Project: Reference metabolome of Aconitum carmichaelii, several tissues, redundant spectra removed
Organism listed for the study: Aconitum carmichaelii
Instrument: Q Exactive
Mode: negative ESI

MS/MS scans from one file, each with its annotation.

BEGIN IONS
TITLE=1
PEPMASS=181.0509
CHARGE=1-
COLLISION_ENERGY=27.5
59.014 41 C2H3O2-
71.014 44 C3H3O2-
73.030 16 C3H5O2-
85.030 7 C4H5O2- (loss of C5H4O2)
89.025 29 C3H5O3- (loss of C6H4O)
93.035 74 C6H5O- (loss of C3H4O3)
101.025 29 C4H5O3- (loss of C5H4O)
108.022 5
109.030 37 C6H5O2- (loss of C3H4O2)
113.025 4 C5H5O3- (loss of C4H4O)
119.035 4
135.045 76 C8H7O2- (loss of CH2O2)
137.025 63 C7H5O3- (loss of C2H4O)
137.061 18 C8H9O2- (loss of CO2)
145.030 10 C9H5O2- (loss of 2 H2O)
163.040 38 C9H7O3- (loss of H2O)
166.027 6
181.051 100 C9H9O4- precursor
END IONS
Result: Composition C9H9O4-; not identified further.

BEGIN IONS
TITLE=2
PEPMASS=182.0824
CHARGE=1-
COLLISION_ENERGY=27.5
95.050 2
122.038 4
123.045 100 C7H7O2- (loss of C2H5NO)
124.049 4
150.056 76 C8H8NO2- (loss of CH4O)
151.060 3
182.084 3 C9H12NO3- precursor
END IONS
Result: C9H12NO3-; most likely C9H13NO3 as [M-H]-. No structure assigned.
Candidates for C9H13NO3 [M-H]-, with the chance of each: 0.21 4-[(1R)-2-amino-1-methoxyethyl]benzene-1,2-diol, COC(CN)c1ccc(O)c(O)c1; 0.79 something else

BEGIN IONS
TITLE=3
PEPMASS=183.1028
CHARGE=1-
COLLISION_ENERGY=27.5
57.034 1 C3H5O-
59.014 4 C2H3O2-
69.035 3 C4H5O-
71.014 2 C3H3O2-
83.050 2 C5H7O-
109.066 2 C7H9O- (loss of C3H6O2)
111.009 1 C5H3O3- (loss of C5H12)
111.082 2 C7H11O- (loss of C3H4O2)
123.009 1
127.077 1 C7H11O2- (loss of C3H4O)
137.097 3 C9H13O- (loss of CH2O2)
139.077 4 C8H11O2- (loss of C2H4O)
139.113 16 C9H15O- (loss of CO2)
155.108 22 C9H15O2- (loss of CO)
165.020 1
165.092 3 C10H13O2- (loss of H2O)
167.994 3
183.103 100 C10H15O3- precursor
END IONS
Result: Composition C10H15O3-; not identified further. Likely class: Fatty Acyls.

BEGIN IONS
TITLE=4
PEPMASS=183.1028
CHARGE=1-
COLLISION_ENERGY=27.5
59.014 1
111.082 1
112.040 1
123.081 2 C8H11O- (loss of C2H4O2)
137.097 5 C9H13O- (loss of CH2O2)
139.113 40 C9H15O- (loss of CO2)
140.116 2
157.124 4
183.103 100 C10H15O3- precursor
END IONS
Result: Composition C10H15O3-; not identified further.

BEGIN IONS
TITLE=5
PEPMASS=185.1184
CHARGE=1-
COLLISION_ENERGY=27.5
59.014 2 C2H3O2-
71.014 1 C3H3O2-
83.050 1
89.016 1
97.030 1
97.066 1
123.082 1
125.097 1
139.113 2 C9H15O- (loss of CH2O2)
141.092 2 C8H13O2- (loss of C2H4O)
141.129 1
149.097 2 C10H13O- (loss of 2 H2O)
155.108 15 C9H15O2- (loss of CH2O)
156.112 1
167.108 28 C10H15O2- (loss of H2O)
168.111 1
183.103 1
185.118 100 C10H17O3- precursor
END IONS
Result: Composition C10H17O3-; not identified further.

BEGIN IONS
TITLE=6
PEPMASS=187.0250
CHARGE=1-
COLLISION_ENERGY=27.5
67.019 17 C4H3O-
73.030 12
99.009 2 C4H3O3- (loss of C3H4O3)
99.045 10 C5H7O2- (loss of C2O4)
111.009 100 C5H3O3- (loss of C2H4O3)
112.012 3
143.035 10 C6H7O4- (loss of CO2)
END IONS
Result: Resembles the [M-H-H2O]- spectrum of Citric acid (O=C(O)CC(O)(CC(=O)O)C(=O)O, m/z 173.0092); the precursor differs by +CH2. Ion formula C7H7O6-. Probably one more CH2 (methylated form or homolog); the site is not known. The scaffold is a hypothesis.

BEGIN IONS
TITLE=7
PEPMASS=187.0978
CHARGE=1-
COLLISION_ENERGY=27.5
57.035 4 C3H5O-
97.066 13 C6H9O- (loss of C3H6O3)
123.082 6 C8H11O- (loss of CH2O2 + H2O)
125.097 100 C8H13O- (loss of CH2O3)
126.101 4
187.098 39 C9H15O4- precursor
END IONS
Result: Azelaic acid, C9H16O4, [M-H]-, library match (level 2). SMILES O=C(O)CCCCCCCC(=O)O Lipid shorthand: FA 9:1;O2. Belongs to Lipids and lipid-like molecules / Fatty Acyls.

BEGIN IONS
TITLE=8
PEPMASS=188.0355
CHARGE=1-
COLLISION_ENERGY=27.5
144.046 100 C9H6NO- (loss of CO2)
145.049 5
188.035 3 C10H6NO3- precursor
END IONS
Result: C10H6NO3-; most likely C10H7NO3 as [M-H]-. No structure assigned.
Candidates for C10H7NO3 [M-H]-, with the chance of each: 0.30 Kynurenic acid, O=C(O)c1cc(=O)c2ccccc2[nH]1; 0.06 alpha-cyano-4-hydroxycinnamic acid, N#CC(=Cc1ccc(O)cc1)C(=O)O; 0.05 8-hydroxy-2-quinolinecarboxylic acid, O=C(O)c1ccc2cccc(O)c2n1; 0.04 2-cyano-3-(3-hydroxyphenyl)-2-propenoic acid, N#CC(=Cc1cccc(O)c1)C(=O)O; 0.55 something else

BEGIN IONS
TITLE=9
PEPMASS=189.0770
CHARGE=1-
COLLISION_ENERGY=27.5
59.014 3 C2H3O2-
99.082 30 C6H11O- (loss of C2H2O4)
127.077 29 C7H11O2- (loss of CH2O3)
129.056 100 C6H9O3- (loss of C2H4O2)
130.060 3
145.087 6 C7H13O3- (loss of CO2)
171.066 5 C8H11O4- (loss of H2O)
189.077 35 C8H13O5- precursor
END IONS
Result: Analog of 2-Isopropylmalic acid (CC(C)C(O)(CC(=O)O)C(=O)O); mass difference +14.0157, +CH2. That gives C8H14O5 ([M-H]-). Reads as one more CH2 (methylated form or homolog).

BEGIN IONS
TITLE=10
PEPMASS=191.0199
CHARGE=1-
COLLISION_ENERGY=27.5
57.035 9 C3H5O-
59.014 8 C2H3O2-
67.019 5 C4H3O-
71.014 16 C3H3O2-
72.993 3
73.029 3
83.014 3
85.030 38 C4H5O2-
87.009 53 C3H3O3-
99.009 12 C4H3O3- (loss of C2H4O4)
101.024 2
111.009 100 C5H3O3- (loss of CH4O4)
112.013 2
112.988 29 C4HO4- (loss of C2H6O3)
129.020 6 C5H5O4- (loss of CH2O3)
173.009 3
191.020 9 C6H7O7- precursor
END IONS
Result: C6H7O7-; most likely C6H8O7 as [M-H]-. No structure assigned.
Candidates for C6H8O7 [M-H]-, with the chance of each: 0.21 Citric acid, O=C(O)CC(O)(CC(=O)O)C(=O)O; 0.21 galactaro-1,5-lactone, O=C1OC(C(=O)O)C(O)C(O)C1O; 0.18 Glucaro-1,4-lactone, O=C1OC(C(O)C(=O)O)C(O)C1O; 0.07 2,3,4,5-tetrahydroxy-6-oxohex-2-enoic acid, O=CC(O)C(O)C(O)=C(O)C(=O)O; 0.33 something else

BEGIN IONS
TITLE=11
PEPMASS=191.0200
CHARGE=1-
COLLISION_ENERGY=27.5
57.035 11 C3H5O-
59.014 18 C2H3O2-
67.019 6 C4H3O-
71.014 45 C3H3O2-
72.993 3
73.030 7 C3H5O2-
83.014 11 C4H3O2-
85.030 35 C4H5O2-
87.009 54 C3H3O3-
99.009 40 C4H3O3- (loss of C2H4O4)
101.025 4 C4H5O3- (loss of C2H2O4)
111.009 96 C5H3O3- (loss of CH4O4)
112.988 100 C4HO4- (loss of C2H6O3)
113.992 3
115.004 5 C4H3O4- (loss of C2H4O3)
129.020 7 C5H5O4- (loss of CH2O3)
142.999 3
191.020 9 C6H7O7- precursor
END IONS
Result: Composition C6H7O7-; not identified further.

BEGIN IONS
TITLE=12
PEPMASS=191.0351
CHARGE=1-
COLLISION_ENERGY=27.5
121.030 100 C7H5O2- (loss of C3H2O2)
122.033 3
147.045 6 C9H7O2- (loss of CO2)
191.035 5 C10H7O4- precursor
END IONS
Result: C10H7O4-; most likely C10H8O4 as [M-H]-. No structure assigned.

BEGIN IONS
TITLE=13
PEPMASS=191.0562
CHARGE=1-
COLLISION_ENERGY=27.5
57.034 1
59.014 3 C2H3O2- acetate or sugar cross-ring ion
67.019 1 C4H3O-
69.035 1 C4H5O-
71.014 2 C3H3O2-
73.029 1 C3H5O2-
81.035 1 C5H5O-
83.050 1 C5H7O-
85.030 25 C4H5O2-
87.009 6 C3H3O3-
93.035 8 C6H5O- (loss of CH6O5)
99.045 1 C5H7O2- (loss of C2H4O4)
109.030 2 C6H5O2- (loss of CH6O4)
111.045 3 C6H7O2- (loss of CH4O4)
127.040 5 C6H7O3- (loss of CH2O2 + H2O)
171.030 1
173.046 2 C7H9O5- (loss of H2O)
191.056 100 C7H11O6- precursor
END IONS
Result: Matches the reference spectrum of Quinic acid. Formula C7H12O6, ion [M-H]-, structure O=C(O)C1(O)CC(O)C(O)C(O)C1. Belongs to Organic oxygen compounds > Organooxygen compounds.

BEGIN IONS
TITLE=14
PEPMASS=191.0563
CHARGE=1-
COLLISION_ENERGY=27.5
57.034 1
59.014 4 C2H3O2- acetate or sugar cross-ring ion
67.019 1 C4H3O-
69.035 1 C4H5O-
71.014 3 C3H3O2-
73.029 1 C3H5O2-
81.035 1 C5H5O-
83.050 1 C5H7O-
85.030 23 C4H5O2-
87.009 5 C3H3O3-
93.035 8 C6H5O- (loss of CH6O5)
109.030 2 C6H5O2- (loss of CH6O4)
111.009 1
111.046 2 C6H7O2- (loss of CH4O4)
127.040 5 C6H7O3- (loss of CH2O2 + H2O)
171.030 1
173.046 2 C7H9O5- (loss of H2O)
191.056 100 C7H11O6- precursor
END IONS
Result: Level 2: Quinic acid | C7H12O6 | [M-H]- | C1C(O)C(O)C(O)CC1(O)C(=O)O. Compound class: Organic oxygen compounds / Organooxygen compounds.

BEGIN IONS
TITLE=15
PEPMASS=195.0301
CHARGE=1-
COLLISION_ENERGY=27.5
67.019 1 C4H3O-
83.014 2 C4H3O2-
95.014 2 C5H3O2-
107.014 5
108.022 55 C6H4O2-•
109.025 2
111.009 9 C5H3O3- (loss of C4H4O2)
123.009 21
124.017 22 C6H4O3-•
135.009 3
136.017 13 C7H4O3-•
137.025 2
139.004 3
150.032 1
152.012 5 C7H4O4-•
167.035 6
195.030 100 C9H7O5- precursor
END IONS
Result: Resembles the [M-H]- spectrum of 3',4'-Dihydroxyacetophenone (CC(=O)c1ccc(O)c(O)c1, m/z 151.0401); the precursor differs by +CO2. So [M-H]- of C9H8O5. The formula is firmer than the structure.

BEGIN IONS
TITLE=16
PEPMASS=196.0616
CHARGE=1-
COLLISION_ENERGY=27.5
61.988 5
95.014 2
109.030 2
121.017 14
122.025 8 C6H4NO2- (loss of C3H6O2)
123.009 8
137.025 9 C7H5O3- (loss of C2H5NO)
149.012 100
150.016 3
160.842 48
164.035 7 C8H6NO3- (loss of CH4O)
165.019 18 C8H5O4- (loss of CH5N)
166.999 6
181.003 3
181.038 11 C8H7NO4-•
182.023 12
END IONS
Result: C9H10NO4-; most likely C9H11NO4 as [M-H]-. No structure assigned.

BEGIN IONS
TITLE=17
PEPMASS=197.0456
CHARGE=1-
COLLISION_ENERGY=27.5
108.022 5
109.030 7 C6H5O2- (loss of C3H4O3)
121.030 5 C7H5O2- (loss of C2H4O3)
123.009 6
136.017 3
137.025 43 C7H5O3- (loss of C2H4O2)
153.056 3
165.019 100 C8H5O4- (loss of CH4O)
166.023 3
166.999 4
167.993 2
182.022 7
197.047 3 C9H9O5- precursor
END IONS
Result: Composition C9H9O5-; not identified further.

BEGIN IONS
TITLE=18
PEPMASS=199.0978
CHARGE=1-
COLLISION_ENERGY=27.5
78.919 3
137.097 7 C9H13O- (loss of CH2O3)
155.108 100 C9H15O2- (loss of CO2)
156.111 4
199.098 7 C10H15O4- precursor
END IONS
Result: C10H15O4-; most likely C10H16O4 as [M-H]-. No structure assigned.
Candidates for C10H16O4 [M-H]-, with the chance of each: 0.11 2,7-dimethyloct-4-enedioic acid, CC(CC=CCC(C)C(=O)O)C(=O)O; 0.07 2,6R-Dimethyl-2E-octen-1,8-dioic acid, CC(=CCCC(C)CC(=O)O)C(=O)O; 0.82 something else

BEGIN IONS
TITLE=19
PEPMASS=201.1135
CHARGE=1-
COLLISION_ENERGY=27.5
57.035 7 C3H5O-
59.014 28
111.082 5 C7H11O- (loss of C3H6O3)
137.098 2 C9H13O- (loss of CH2O2 + H2O)
139.113 100 C9H15O- (loss of CH2O3)
140.117 4
141.933 3
183.103 41 C10H15O3- (loss of H2O)
201.113 83 C10H17O4- precursor
END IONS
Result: Sebacic acid, C10H18O4, [M-H]-, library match (level 2). SMILES O=C(O)CCCCCCCCC(=O)O Shorthand FA 10:1;O2. Compound class: Fatty Acyls.

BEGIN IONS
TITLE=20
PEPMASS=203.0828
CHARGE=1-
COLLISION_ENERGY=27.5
59.014 2
72.009 20 C2H2NO2-
74.025 42 C2H4NO2- glycinate
116.051 100 C8H6N- (piece *c1c[nH]c2ccccc12)
117.054 3
130.066 2 C9H8N- (piece *Cc1c[nH]c2ccccc12)
142.066 31 C10H8N- (loss of CH3NO2)
159.093 18 C10H11N2- (loss of CO2)
186.056 3 C11H8NO2- (loss of NH3)
203.083 51 C11H11N2O2- precursor
END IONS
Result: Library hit: Tryptophan; C11H12N2O2; [M-H]-; NC(Cc1c[nH]c2ccccc12)C(=O)O. (Organoheterocyclic compounds / Indoles and derivatives)

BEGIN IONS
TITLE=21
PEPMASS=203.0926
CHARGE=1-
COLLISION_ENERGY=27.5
59.014 100 C2H3O2-
99.082 5 C6H11O-
143.071 3
174.992 3
END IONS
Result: C9H15O5-; most likely C9H16O5 as [M-H]-. No structure assigned.

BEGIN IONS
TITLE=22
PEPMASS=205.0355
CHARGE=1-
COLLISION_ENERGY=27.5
59.014 73 C2H3O2-
71.014 71 C3H3O2-
72.993 30 C2HO3-
73.030 14 C3H5O2-
75.009 29 C2H3O3-
83.014 13 C4H3O2-
85.030 16 C4H5O2-
87.009 31 C3H3O3-
89.025 15 C3H5O3-
99.009 57 C4H3O3-
111.009 40 C5H3O3- (loss of C2H6O4)
112.988 100 C4HO4- (loss of C3H8O3)
115.004 61 C4H3O4- (loss of C3H6O3)
117.020 11 C4H5O4- (loss of C3H4O3)
129.019 16 C5H5O4- (loss of C2H4O3)
142.999 19 C5H3O5- (loss of C2H6O2)
145.015 17 C5H5O5- (loss of C2H4O2)
154.999 11
END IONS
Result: Composition C7H9O7-; not identified further.

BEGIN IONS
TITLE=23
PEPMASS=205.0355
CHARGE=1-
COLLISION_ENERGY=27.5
59.014 43 C2H3O2-
68.998 5 C3HO2-
71.014 35 C3H3O2-
72.993 16 C2HO3-
73.029 7 C3H5O2-
75.009 12 C2H3O3-
83.014 12 C4H3O2-
87.009 11 C3H3O3-
89.024 12 C3H5O3-
99.009 47 C4H3O3-
111.009 13 C5H3O3- (loss of C2H6O4)
112.988 100 C4HO4- (loss of C3H8O3)
115.004 25 C4H3O4- (loss of C3H6O3)
117.019 7 C4H5O4- (loss of C3H4O3)
129.020 5 C5H5O4- (loss of C2H4O3)
137.025 6
142.999 7 C5H3O5- (loss of C2H6O2)
145.015 11 C5H5O5- (loss of C2H4O2)
END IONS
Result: Composition C7H9O7-; not identified further.

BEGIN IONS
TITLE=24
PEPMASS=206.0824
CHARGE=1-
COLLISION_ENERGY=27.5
58.030 36 C2H4NO-
70.030 11 C3H4NO-
72.009 6 C2H2NO2-
91.055 28 C7H7- (piece *Cc1ccccc1)
147.045 41 C9H7O2- (piece *C(Cc1ccccc1)C(=O)O)
164.072 100 C9H10NO2- (loss of C2H2O)
165.075 3
206.082 33 C11H12NO3- precursor
END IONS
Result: Putatively N-acetylphenylalanine (C11H13NO3, [M-H]-): CC(=O)NC(Cc1ccccc1)C(=O)O. Compound class: Carboxylic acids and derivatives.

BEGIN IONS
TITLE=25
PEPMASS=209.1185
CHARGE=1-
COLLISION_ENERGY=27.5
57.034 3
59.014 3
61.988 12
70.096 3
71.014 7 C3H3O2-
83.014 2
95.050 2
97.066 3
120.022 9
121.030 100 C7H5O2- (loss of C5H12O)
125.098 7 C8H13O- (loss of C4H4O2)
151.113 17 C10H15O- (loss of C2H2O2)
163.113 5 C11H15O- (loss of CH2O2)
165.128 10 C11H17O- (loss of CO2)
166.943 2
181.124 18 C11H17O2- (loss of CO)
191.108 9 C12H15O2- (loss of H2O)
209.118 48 C12H17O3- precursor
END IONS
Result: Composition C12H17O3-; not identified further.

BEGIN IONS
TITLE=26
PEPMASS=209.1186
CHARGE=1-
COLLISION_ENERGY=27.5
57.035 3 C3H5O-
59.014 100 C2H3O2- acetate or sugar cross-ring ion
97.066 3 C6H9O-
109.066 4 C7H9O-
120.022 3
121.030 20
165.129 4 C11H17O- (loss of CO2)
209.119 13 C12H17O3- precursor
END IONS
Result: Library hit: Jasmonic acid; C12H18O3; [M-H]-; CCC=CCC1C(=O)CCC1CC(=O)O. (Fatty Acyls)

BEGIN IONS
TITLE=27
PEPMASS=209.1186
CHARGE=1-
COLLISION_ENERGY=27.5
55.019 4 C3H3O-
57.034 3 C3H5O-
61.988 5
81.035 5 C5H5O-
83.014 33 C4H3O2-
83.050 4 C5H7O-
97.066 6 C6H9O-
120.022 6 C7H4O2-•
121.030 50 C7H5O2- (loss of C5H12O)
123.082 4 C8H11O- (loss of C4H6O2)
124.041 2
125.097 26 C8H13O- (loss of C4H4O2)
135.082 2 C9H11O- (loss of C3H6O2)
163.113 12 C11H15O- (loss of CH2O2)
165.129 4 C11H17O- (loss of CO2)
181.124 2
191.108 8 C12H15O2- (loss of H2O)
209.118 100 C12H17O3- precursor
END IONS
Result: Composition C12H17O3-; not identified further.

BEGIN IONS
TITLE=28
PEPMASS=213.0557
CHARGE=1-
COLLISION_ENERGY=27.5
108.022 100 C6H4O2-•
109.025 2
157.066 4
158.037 2
169.066 2
171.045 2
185.061 9 C12H9O2- (loss of CO)
197.991 2
213.056 36 C13H9O3- precursor
END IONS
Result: C13H9O3-; most likely C13H10O3 as [M-H]-. No structure assigned.

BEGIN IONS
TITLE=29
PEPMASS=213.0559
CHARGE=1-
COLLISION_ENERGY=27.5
93.035 100 C6H5O-
169.066 10 C12H9O- (loss of CO2)
213.056 11 C13H9O3- precursor
END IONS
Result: C13H9O3-; most likely C13H10O3 as [M-H]-. No structure assigned.
Candidates for C13H10O3 [M-H]-, with the chance of each: 0.30 Phenyl salicylate, O=C(Oc1ccccc1)c1ccccc1O; 0.10 3-Phenoxybenzoic acid, O=C(O)c1cccc(Oc2ccccc2)c1; 0.06 Diphenyl carbonate, O=C(Oc1ccccc1)Oc1ccccc1; 0.04 4-phenoxybenzoic acid, O=C(O)c1ccc(Oc2ccccc2)cc1; 0.50 something else
